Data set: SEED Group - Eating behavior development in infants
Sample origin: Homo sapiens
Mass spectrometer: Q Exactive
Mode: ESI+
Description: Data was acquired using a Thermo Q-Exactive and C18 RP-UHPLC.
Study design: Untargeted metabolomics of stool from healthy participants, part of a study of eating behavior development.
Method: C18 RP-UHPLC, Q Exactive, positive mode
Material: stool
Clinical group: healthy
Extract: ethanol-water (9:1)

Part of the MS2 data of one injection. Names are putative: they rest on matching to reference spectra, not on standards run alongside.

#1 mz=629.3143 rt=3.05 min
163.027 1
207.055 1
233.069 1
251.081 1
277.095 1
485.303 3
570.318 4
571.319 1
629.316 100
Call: No annotation.

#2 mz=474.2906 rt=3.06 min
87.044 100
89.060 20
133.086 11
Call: Likely formula C20H40O11 ([M+NH4]+, ion C20H44NO11+). Class: Organooxygen compounds. Estimated probability 1.00.
Fragment ions: 87.044 C4H7O2+; 89.060 C4H9O2+
Candidates for C20H40O11 [M+NH4]+, with the chance of each: CC(=O)OCCOCCOCCOCCOCCOCCOCCOCCOCCO (in silico) (23%); not listed (77%)

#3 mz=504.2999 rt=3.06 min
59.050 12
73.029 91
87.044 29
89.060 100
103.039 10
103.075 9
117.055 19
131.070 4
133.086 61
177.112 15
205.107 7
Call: Likely formula C21H42O12 ([M+NH4]+, ion C21H46NO12+). Estimated probability 0.92.
Fragment ions: 59.050 C3H7O+; 73.029 C3H5O2+; 87.044 C4H7O2+; 89.060 C4H9O2+; 103.039 C4H7O3+; 103.075 C5H11O2+; 117.055 C5H9O3+; 131.070 C6H11O3+; 177.112 C8H17O4+; 205.107 C9H17O5+

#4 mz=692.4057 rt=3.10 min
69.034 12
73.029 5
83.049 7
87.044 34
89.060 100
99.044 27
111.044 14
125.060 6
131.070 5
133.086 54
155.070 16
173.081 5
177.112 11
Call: Likely formula C30H58O16 ([M+NH4]+, ion C30H62NO16+). Estimated probability 0.98.
Fragment ions: 69.034 C4H5O+; 73.029 C3H5O2+; 83.049 C5H7O+; 87.044 C4H7O2+; 89.060 C4H9O2+; 99.044 C5H7O2+; 111.044 C6H7O2+; 125.060 C7H9O2+; 131.070 C6H11O3+; 155.070 C8H11O3+; 173.081 C8H13O4+; 177.112 C8H17O4+

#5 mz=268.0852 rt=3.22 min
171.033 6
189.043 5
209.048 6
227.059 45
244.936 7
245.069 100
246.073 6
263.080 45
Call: Unassigned.

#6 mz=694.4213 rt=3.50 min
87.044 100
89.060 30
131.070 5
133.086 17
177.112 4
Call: Likely formula C30H60O16 ([M+NH4]+, ion C30H64NO16+). Class: Organooxygen compounds. Estimated probability 0.98.
Fragment ions: 87.044 C4H7O2+; 89.060 C4H9O2+; 131.070 C6H11O3+; 177.112 C8H17O4+
Candidates for C30H60O16 [M+NH4]+, with the chance of each: CC(=O)OCCOCCOCCOCCOCCOCCOCCOCCOCCOCCOCCOCCOCCOCCO (in silico) (18%); not listed (82%)

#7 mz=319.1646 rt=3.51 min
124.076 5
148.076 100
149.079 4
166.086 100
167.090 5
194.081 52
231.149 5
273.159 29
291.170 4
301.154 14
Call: Likely formula C17H22N2O4 ([M+H]+, ion C17H23N2O4+). Estimated probability 0.96.
Fragment ions: 124.076 C7H10NO+ (C10H13NO3 lost); 148.076 C9H10NO+ (C8H13NO3 lost); 166.086 C9H12NO2+ (C8H11NO2 lost); 194.081 C10H12NO3+ (C7H11NO lost); 231.149 C14H19N2O+ (C3H4O3 lost); 273.159 C16H21N2O2+ (CH2O2 lost); 291.170 C16H23N2O3+ (CO lost); 301.154 C17H21N2O3+ (H2O lost)

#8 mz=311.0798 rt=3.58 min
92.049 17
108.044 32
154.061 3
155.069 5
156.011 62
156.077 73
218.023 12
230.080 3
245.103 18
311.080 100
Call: [M+H]+ of Sulfadimethoxine (C12H14N4O4S); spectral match. c1(NS(=O)(=O)c2ccc(N)cc2)cc(OC)nc(OC)n1 Ambiguous: Sulfadoxine (COc1ncnc(NS(=O)(=O)c2ccc(N)cc2)c1OC) fits too.
Fragment ions: 92.049 C6H6N+; 108.044 C6H6NO+; 154.061 C6H8N3O2+ (C6H7NO2S lost); 156.011 C6H6NO2S+ (C6H9N3O2 lost); 156.077 C6H10N3O2+ (C6H5NO2S lost); 218.023 C6H8N3O4S+ (C6H7N lost); 245.103 C12H13N4O2+ (H2O2S lost); 311.080 C12H15N4O4S+ precursor

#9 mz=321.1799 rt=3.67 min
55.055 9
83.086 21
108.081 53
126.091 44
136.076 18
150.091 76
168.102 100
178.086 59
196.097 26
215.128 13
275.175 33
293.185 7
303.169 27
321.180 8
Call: Likely formula C17H24N2O4 ([M+H]+, ion C17H25N2O4+). Estimated probability 0.92.
Fragment ions: 55.055 C4H7+; 83.086 C6H11+; 108.081 C7H10N+; 126.091 C7H12NO+ (C10H13NO3 lost); 136.076 C8H10NO+ (C9H15NO3 lost); 150.091 C9H12NO+ (C8H13NO3 lost); 168.102 C9H14NO2+ (C8H11NO2 lost); 178.086 C10H12NO2+ (C7H13NO2 lost); 196.097 C10H14NO3+ (C7H11NO lost); 215.128 C11H19O4+ (C6H6N2 lost); 275.175 C16H23N2O2+ (CH2O2 lost); 293.185 C16H25N2O3+ (CO lost); 303.169 C17H23N2O3+ (H2O lost); 321.180 C17H25N2O4+ precursor

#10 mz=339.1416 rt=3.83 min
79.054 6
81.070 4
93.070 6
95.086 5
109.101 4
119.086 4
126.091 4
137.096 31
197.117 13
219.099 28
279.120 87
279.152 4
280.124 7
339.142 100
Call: Likely formula C15H24O7 ([M+Na]+, ion C15H24NaO7+). Estimated probability 0.96.
Fragment ions: 79.054 C6H7+; 81.070 C6H9+; 93.070 C7H9+; 95.086 C7H11+; 109.101 C8H13+; 119.086 C9H11+; 137.096 C9H13O+; 197.117 C11H17O3+ (C4H7NaO4 lost); 219.099 C11H16NaO3+ (C4H8O4 lost); 279.120 C13H20NaO5+ (C2H4O2 lost); 339.142 C15H24NaO7+ precursor
Candidates for C15H24O7 [M+Na]+, with the chance of each: CC(=O)OCC(OC(C)=O)C1(C)CCC(C(C)OC(C)=O)O1 (9%); CC(=O)OC(C)C1OC(OC(C)=O)C(OC(C)=O)C(C)C1C (8%); CC(=O)OCC1CC(C)C(OC(C)=O)C(OC(C)=O)C(C)O1 (7%); CCC1OC(COC(C)=O)C(OC(C)=O)C(C)C1OC(C)=O (4%); not listed (72%)

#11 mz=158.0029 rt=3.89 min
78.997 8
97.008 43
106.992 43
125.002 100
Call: No annotation.

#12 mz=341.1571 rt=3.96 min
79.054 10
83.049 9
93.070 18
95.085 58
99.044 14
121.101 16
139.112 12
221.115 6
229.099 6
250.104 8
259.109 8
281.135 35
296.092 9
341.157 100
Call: Likely formula C15H26O7 ([M+Na]+, ion C15H26NaO7+). Estimated probability 0.95.
Fragment ions: 79.054 C6H7+; 83.049 C5H7O+; 93.070 C7H9+; 95.085 C7H11+; 99.044 C5H7O2+; 121.101 C9H13+; 139.112 C9H15O+; 221.115 C11H18NaO3+ (C4H8O4 lost); 281.135 C13H22NaO5+ (C2H4O2 lost); 341.157 C15H26NaO7+ precursor

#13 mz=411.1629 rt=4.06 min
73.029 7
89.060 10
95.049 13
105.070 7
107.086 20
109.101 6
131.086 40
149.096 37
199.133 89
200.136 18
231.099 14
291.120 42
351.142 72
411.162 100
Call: Likely formula C18H28O9 ([M+Na]+, ion C18H28NaO9+). Estimated probability 0.97.
Fragment ions: 73.029 C3H5O2+; 89.060 C4H9O2+; 95.049 C6H7O+; 105.070 C8H9+; 107.086 C8H11+; 109.101 C8H13+; 131.086 C10H11+; 149.096 C10H13O+; 199.133 C11H19O3+; 231.099 C12H16NaO3+ (C6H12O6 lost); 291.120 C14H20NaO5+ (C4H8O4 lost); 351.142 C16H24NaO7+ (C2H4O2 lost); 411.162 C18H28NaO9+ precursor
Candidates for C18H28O9 [M+Na]+, with the chance of each: CC(=O)OCC(OC(C)=O)C1(C)CCC(C(C)(COC(C)=O)OC(C)=O)O1 (9%); CC(=O)OCC(C)C(OC(C)=O)C1OC(OC(C)=O)CC(OC(C)=O)C1C (3%); not listed (88%)

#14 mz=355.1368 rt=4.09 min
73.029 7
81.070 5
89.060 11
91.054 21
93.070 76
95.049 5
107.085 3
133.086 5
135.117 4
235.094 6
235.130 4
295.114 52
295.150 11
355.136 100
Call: Likely formula C15H24O8 ([M+Na]+, ion C15H24NaO8+). Estimated probability 0.94.
Fragment ions: 73.029 C3H5O2+; 81.070 C6H9+; 89.060 C4H9O2+; 91.054 C7H7+; 93.070 C7H9+; 95.049 C6H7O+; 107.085 C8H11+; 135.117 C10H15+; 235.094 C11H16NaO4+ (C4H8O4 lost); 235.130 C12H20NaO3+ (C3H4O5 lost); 295.114 C13H20NaO6+ (C2H4O2 lost); 355.136 C15H24NaO8+ precursor

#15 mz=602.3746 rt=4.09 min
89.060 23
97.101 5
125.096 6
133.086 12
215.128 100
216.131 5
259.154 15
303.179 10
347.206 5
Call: Likely formula C27H52O13 ([M+NH4]+, ion C27H56NO13+). Estimated probability 0.98.
Fragment ions: 89.060 C4H9O2+; 97.101 C7H13+; 125.096 C8H13O+; 215.128 C11H19O4+; 259.154 C13H23O5+; 303.179 C15H27O6+
Candidates for C27H52O13 [M+NH4]+, with the chance of each: O=C(O)CCCCCCCC(=O)OCCOCCOCCOCCOCCOCCOCCOCCOCCO (in silico) (15%); O=C(CCCCCCCC(=O)OCCOCCOCCOCCOCCO)OCCOCCOCCOCCO (in silico) (7%); not listed (78%)

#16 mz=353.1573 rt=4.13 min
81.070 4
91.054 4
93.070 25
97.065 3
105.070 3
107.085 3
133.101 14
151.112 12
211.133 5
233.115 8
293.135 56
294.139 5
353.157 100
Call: Likely formula C16H26O7 ([M+Na]+, ion C16H26NaO7+). Estimated probability 0.95.
Fragment ions: 81.070 C6H9+; 91.054 C7H7+; 93.070 C7H9+; 97.065 C6H9O+; 105.070 C8H9+; 107.085 C8H11+; 151.112 C10H15O+; 211.133 C12H19O3+ (C4H7NaO4 lost); 233.115 C12H18NaO3+ (C4H8O4 lost); 293.135 C14H22NaO5+ (C2H4O2 lost); 353.157 C16H26NaO7+ precursor

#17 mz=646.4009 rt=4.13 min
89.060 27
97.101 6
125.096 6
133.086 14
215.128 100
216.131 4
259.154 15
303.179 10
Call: Likely formula C29H56O14 ([M+NH4]+, ion C29H60NO14+). Estimated probability 0.99.
Fragment ions: 89.060 C4H9O2+; 97.101 C7H13+; 125.096 C8H13O+; 215.128 C11H19O4+; 259.154 C13H23O5+; 303.179 C15H27O6+
Candidates for C29H56O14 [M+NH4]+, with the chance of each: O=C(O)CCCCCCCC(=O)OCCOCCOCCOCCOCCOCCOCCOCCOCCOCCO (in silico) (16%); not listed (84%)

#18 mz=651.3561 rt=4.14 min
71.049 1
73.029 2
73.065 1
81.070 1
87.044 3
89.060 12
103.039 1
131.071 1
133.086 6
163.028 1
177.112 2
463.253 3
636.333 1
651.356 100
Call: Likely formula C29H56O14 ([M+Na]+, ion C29H56NaO14+). Another ion of the same compound would help confirm this. Estimated probability 0.92.
Fragment ions: 71.049 C4H7O+; 73.029 C3H5O2+; 73.065 C4H9O+; 81.070 C6H9+; 87.044 C4H7O2+; 89.060 C4H9O2+; 103.039 C4H7O3+; 131.071 C6H11O3+; 177.112 C8H17O4+; 651.356 C29H56NaO14+ precursor

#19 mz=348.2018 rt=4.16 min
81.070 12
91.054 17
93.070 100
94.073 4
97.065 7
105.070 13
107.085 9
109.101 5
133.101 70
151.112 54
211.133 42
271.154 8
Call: Likely formula C16H26O7 ([M+NH4]+, ion C16H30NO7+). Estimated probability 1.00.
Fragment ions: 81.070 C6H9+; 91.054 C7H7+; 93.070 C7H9+; 97.065 C6H9O+; 105.070 C8H9+; 107.085 C8H11+; 109.101 C8H13+; 151.112 C10H15O+ (C6H15NO6 lost); 211.133 C12H19O3+ (C4H11NO4 lost); 271.154 C14H23O5+ (C2H7NO2 lost)

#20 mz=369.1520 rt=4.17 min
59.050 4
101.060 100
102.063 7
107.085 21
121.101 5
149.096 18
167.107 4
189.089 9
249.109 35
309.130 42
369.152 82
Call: Likely formula C16H26O8 ([M+Na]+, ion C16H26NaO8+). Estimated probability 0.97.
Fragment ions: 59.050 C3H7O+; 101.060 C5H9O2+; 107.085 C8H11+; 121.101 C9H13+; 149.096 C10H13O+; 167.107 C10H15O2+; 189.089 C10H14NaO2+ (C6H12O6 lost); 249.109 C12H18NaO4+ (C4H8O4 lost); 309.130 C14H22NaO6+ (C2H4O2 lost); 369.152 C16H26NaO8+ precursor

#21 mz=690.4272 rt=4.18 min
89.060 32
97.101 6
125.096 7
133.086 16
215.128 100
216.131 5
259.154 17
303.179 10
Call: Likely formula C31H60O15 ([M+NH4]+, ion C31H64NO15+). Estimated probability 0.97.
Fragment ions: 89.060 C4H9O2+; 97.101 C7H13+; 125.096 C8H13O+; 215.128 C11H19O4+; 259.154 C13H23O5+; 303.179 C15H27O6+
Candidates for C31H60O15 [M+NH4]+, with the chance of each: O=C(O)CCCCCCCC(=O)OCCOCCOCCOCCOCCOCCOCCOCCOCCOCCOCCO (in silico) (20%); not listed (80%)

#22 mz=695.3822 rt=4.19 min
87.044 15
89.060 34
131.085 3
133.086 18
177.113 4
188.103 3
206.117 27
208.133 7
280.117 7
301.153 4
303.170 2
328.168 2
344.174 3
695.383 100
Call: Likely formula C31H60O15 ([M+Na]+, ion C31H60NaO15+). Another ion of the same compound would help confirm this. Estimated probability 0.92.
Fragment ions: 87.044 C4H7O2+; 89.060 C4H9O2+; 131.085 C10H11+; 177.113 C8H17O4+; 695.383 C31H60NaO15+ precursor

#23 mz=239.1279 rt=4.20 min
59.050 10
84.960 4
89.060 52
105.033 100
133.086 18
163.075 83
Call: Likely formula C13H18O4 ([M+H]+, ion C13H19O4+). Estimated probability 0.96.
Fragment ions: 59.050 C3H7O+ (C10H12O3 lost); 89.060 C4H9O2+ (C9H10O2 lost); 105.033 C7H5O+ (C6H14O3 lost); 163.075 C10H11O2+ (C3H8O2 lost)
Candidates for C13H18O4 [M+H]+, with the chance of each: 2-[2-(2-methoxyethoxy)ethoxy]-1-phenylethanone, COCCOCCOCC(=O)c1ccccc1 (14%); 1-(2-hydroxypropoxy)propan-2-yl benzoate, CC(O)COCC(C)OC(=O)c1ccccc1 (9%); not listed (77%)

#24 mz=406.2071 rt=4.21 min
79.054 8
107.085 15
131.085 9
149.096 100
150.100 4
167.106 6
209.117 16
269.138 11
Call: Likely formula C18H28O9 ([M+NH4]+, ion C18H32NO9+). Estimated probability 0.99.
Fragment ions: 79.054 C6H7+; 107.085 C8H11+; 131.085 C10H11+; 149.096 C10H13O+; 167.106 C10H15O2+; 209.117 C12H17O3+ (C6H15NO6 lost); 269.138 C14H21O5+ (C4H11NO4 lost)
Candidates for C18H28O9 [M+NH4]+, with the chance of each: CC(=O)OCC(OC(C)=O)C1(C)CCC(C(C)(COC(C)=O)OC(C)=O)O1 (11%); not listed (89%)

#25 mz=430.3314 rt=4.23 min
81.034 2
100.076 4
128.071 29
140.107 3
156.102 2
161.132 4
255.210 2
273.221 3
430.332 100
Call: Composition C27H44NO3+; not identified further. Estimated probability 1.00.
Fragment ions: 81.034 C5H5O+; 100.076 C5H10NO+; 128.071 C6H10NO2+; 140.107 C8H14NO+; 156.102 C8H14NO2+; 161.132 C12H17+; 255.210 C19H27+ (C8H17NO3 lost); 273.221 C19H29O+ (C8H15NO2 lost); 430.332 C27H44NO3+ precursor

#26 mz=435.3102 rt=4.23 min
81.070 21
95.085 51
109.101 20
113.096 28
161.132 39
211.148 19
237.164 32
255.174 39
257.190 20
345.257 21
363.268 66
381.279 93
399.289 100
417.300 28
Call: Composition C26H43O5+; not identified further. Class: Steroids and steroid derivatives. Estimated probability 0.95.
Fragment ions: 81.070 C6H9+; 95.085 C7H11+; 109.101 C8H13+; 113.096 C7H13O+; 161.132 C12H17+; 211.148 C16H19+; 237.164 C18H21+ (C8H22O5 lost); 257.190 C18H25O+ (C8H18O4 lost); 345.257 C26H33+ (H10O5 lost); 363.268 C26H35O+ (H8O4 lost); 381.279 C26H37O2+ (3 H2O lost); 399.289 C26H39O3+ (2 H2O lost); 417.300 C26H41O4+ (H2O lost)

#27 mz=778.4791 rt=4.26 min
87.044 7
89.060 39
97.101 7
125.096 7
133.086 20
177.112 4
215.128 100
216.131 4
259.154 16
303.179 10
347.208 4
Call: Likely formula C35H68O17 ([M+NH4]+, ion C35H72NO17+). Estimated probability 0.98.
Fragment ions: 87.044 C4H7O2+; 89.060 C4H9O2+; 97.101 C7H13+; 125.096 C8H13O+; 177.112 C8H17O4+; 215.128 C11H19O4+; 259.154 C13H23O5+; 347.208 C17H31O7+
Candidates for C35H68O17 [M+NH4]+, with the chance of each: O=C(O)CCCCCCCC(=O)OCCOCCOCCOCCOCCOCCOCCOCCOCCOCCOCCOCCOCCO (in silico) (22%); not listed (78%)

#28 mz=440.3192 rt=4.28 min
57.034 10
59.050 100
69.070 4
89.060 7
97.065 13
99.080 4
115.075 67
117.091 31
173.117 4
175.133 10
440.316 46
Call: Likely formula C21H42O8 ([M+NH4]+, ion C21H46NO8+). Class: Organooxygen compounds. Estimated probability 0.99.
Fragment ions: 57.034 C3H5O+; 59.050 C3H7O+; 69.070 C5H9+; 89.060 C4H9O2+; 97.065 C6H9O+; 99.080 C6H11O+; 115.075 C6H11O2+; 117.091 C6H13O2+; 173.117 C9H17O3+; 175.133 C9H19O3+
Candidates for C21H42O8 [M+NH4]+, with the chance of each: CC(O)COC(C)COC(C)COC(C)COC(C)COC(C)COCC1CO1 (in silico) (10%); CC(=O)COC(C)COC(C)COC(C)COC(C)COC(C)COC(C)CO (in silico) (3%); not listed (87%)

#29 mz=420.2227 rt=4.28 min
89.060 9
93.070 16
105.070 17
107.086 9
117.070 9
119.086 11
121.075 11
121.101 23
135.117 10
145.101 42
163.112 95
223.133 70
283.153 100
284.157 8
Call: Likely formula C19H30O9 ([M+NH4]+, ion C19H34NO9+). Estimated probability 0.99.
Fragment ions: 89.060 C4H9O2+; 93.070 C7H9+; 105.070 C8H9+; 107.086 C8H11+; 117.070 C9H9+; 119.086 C9H11+; 121.101 C9H13+; 135.117 C10H15+; 145.101 C11H13+; 163.112 C11H15O+; 223.133 C13H19O3+ (C6H15NO6 lost); 283.153 C15H23O5+ (C4H11NO4 lost)
Candidates for C19H30O9 [M+NH4]+, with the chance of each: CC(=O)OCC(OC(C)=O)C(OC(C)=O)C1OC(C)(C)CC(OC(C)=O)C1C (7%); CCC(OC(C)=O)C(C)C1OC(OC(C)=O)(C(=O)OC)CC(OC(C)=O)C1C (3%); not listed (90%)

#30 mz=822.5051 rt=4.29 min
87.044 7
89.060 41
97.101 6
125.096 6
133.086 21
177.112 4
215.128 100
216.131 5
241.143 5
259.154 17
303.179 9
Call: Likely formula C37H72O18 ([M+NH4]+, ion C37H76NO18+). Estimated probability 0.94.
Fragment ions: 87.044 C4H7O2+; 89.060 C4H9O2+; 97.101 C7H13+; 125.096 C8H13O+; 177.112 C8H17O4+; 215.128 C11H19O4+; 241.143 C13H21O4+; 259.154 C13H23O5+; 303.179 C15H27O6+
Candidates for C37H72O18 [M+NH4]+, with the chance of each: O=C(O)CCCCCCCC(=O)OCCOCCOCCOCCOCCOCCOCCOCCOCCOCCOCCOCCOCCOCCO (in silico) (17%); not listed (83%)

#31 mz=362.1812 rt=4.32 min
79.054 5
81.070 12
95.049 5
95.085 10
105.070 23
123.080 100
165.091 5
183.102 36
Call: Likely formula C16H24O8 ([M+NH4]+, ion C16H28NO8+). Class: Carboxylic acids and derivatives. Estimated probability 0.99.
Fragment ions: 79.054 C6H7+; 81.070 C6H9+; 95.049 C6H7O+; 95.085 C7H11+; 105.070 C8H9+; 123.080 C8H11O+; 165.091 C10H13O2+ (C6H15NO6 lost); 183.102 C10H15O3+ (C6H13NO5 lost)

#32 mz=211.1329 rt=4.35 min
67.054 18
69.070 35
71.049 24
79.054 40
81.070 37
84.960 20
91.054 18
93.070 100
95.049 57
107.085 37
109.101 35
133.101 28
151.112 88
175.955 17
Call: Composition C12H19O3+; not identified further. Estimated probability 1.00.
Fragment ions: 67.054 C5H7+ (C7H12O3 lost); 69.070 C5H9+ (C7H10O3 lost); 71.049 C4H7O+ (C8H12O2 lost); 79.054 C6H7+ (C6H12O3 lost); 81.070 C6H9+ (C6H10O3 lost); 91.054 C7H7+ (C5H12O3 lost); 93.070 C7H9+ (C5H10O3 lost); 95.049 C6H7O+ (C6H12O2 lost); 107.085 C8H11+ (C4H8O3 lost); 109.101 C8H13+ (C4H6O3 lost); 151.112 C10H15O+ (C2H4O2 lost)

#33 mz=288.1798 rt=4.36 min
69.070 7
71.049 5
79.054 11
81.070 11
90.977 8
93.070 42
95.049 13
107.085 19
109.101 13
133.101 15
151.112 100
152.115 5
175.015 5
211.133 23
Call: Likely formula C14H22O5 ([M+NH4]+, ion C14H26NO5+). Estimated probability 0.95.
Fragment ions: 69.070 C5H9+; 71.049 C4H7O+; 79.054 C6H7+; 81.070 C6H9+; 93.070 C7H9+ (C7H17NO5 lost); 95.049 C6H7O+ (C8H19NO4 lost); 107.085 C8H11+ (C6H15NO5 lost); 109.101 C8H13+ (C6H13NO5 lost); 151.112 C10H15O+ (C4H11NO4 lost); 211.133 C12H19O3+ (C2H7NO2 lost)
